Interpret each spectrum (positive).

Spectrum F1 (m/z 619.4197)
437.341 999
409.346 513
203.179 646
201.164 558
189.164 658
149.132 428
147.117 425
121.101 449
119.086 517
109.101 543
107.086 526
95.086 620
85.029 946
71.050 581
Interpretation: C36H59O8+; most likely C36H58O8 as [M+H]+. No structure assigned. Likely class: Prenol lipids. Collision energy 27.5.
Peak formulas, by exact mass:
  71.050 = C4H7O+
  85.029 = C4H5O2+
  95.086 = C7H11+
  107.086 = C8H11+
  109.101 = C8H13+
  119.086 = C9H11+
  121.101 = C9H13+
  147.117 = C11H15+
  149.132 = C11H17+
  189.164 = C14H21+
  201.164 = C15H21+
  203.179 = C15H23+
  409.346 = C29H45O+
  437.341 = C30H45O2+ (C6H14O6 lost)
Ranked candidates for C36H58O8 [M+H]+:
  CC1OC(OC(=O)C23CCC(C)(C)CC2C2=CCC4C5(C)CCC(O)C(C)(CO)C5CCC4(C)C2(C)CC3)C(O)C(O)C1O (in silico) 11%
  not listed 89%

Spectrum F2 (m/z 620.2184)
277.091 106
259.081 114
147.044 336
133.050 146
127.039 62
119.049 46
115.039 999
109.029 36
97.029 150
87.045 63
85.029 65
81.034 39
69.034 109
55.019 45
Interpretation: C26H38NO16+; most likely C26H34O16 as [M+NH4]+. No structure assigned. Collision energy 27.5.
Peak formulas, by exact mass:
  55.019 = C3H3O+
  69.034 = C4H5O+
  85.029 = C4H5O2+
  87.045 = C4H7O2+
  97.029 = C5H5O2+
  115.039 = C5H7O3+
  119.049 = C8H7O+
  127.039 = C6H7O3+
  133.050 = C5H9O4+
  147.044 = C9H7O2+
  259.081 = C11H15O7+
  277.091 = C11H17O8+

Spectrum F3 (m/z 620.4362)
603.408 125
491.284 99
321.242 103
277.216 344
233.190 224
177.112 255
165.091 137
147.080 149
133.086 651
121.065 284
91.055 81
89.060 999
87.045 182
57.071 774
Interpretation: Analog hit: Nonoxynol-9 | CCCCCCCCCc1ccc(OCCOCCOCCOCCOCCOCCOCCOCCOCCO)cc1 | [M+NH4]+ | delta -14.0157 | -CH2. Formula C32H58O10, [M+NH4]+. Reads as one CH2 fewer (demethylated form or lower homolog). The formula is firmer than the structure. Collision energy 27.5.
Peak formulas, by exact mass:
  57.071 = C4H9+
  87.045 = C4H7O2+
  89.060 = C4H9O2+
  91.055 = C7H7+
  121.065 = C8H9O+
  133.086 = C6H13O3+
  147.080 = C10H11O+
  165.091 = C10H13O2+
  177.112 = C8H17O4+
  233.190 = C16H25O+
  277.216 = C18H29O2+
  321.242 = C20H33O3+
  491.284 = C24H43O10+ (C8H19N lost)
  603.408 = C32H59O10+ (NH3 lost)

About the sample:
Species named by the depositors: Clematis chinensis
Instrument: Q Exactive
Data set: Reference metabolome of Clematis chinensis, several tissues, redundant spectra removed
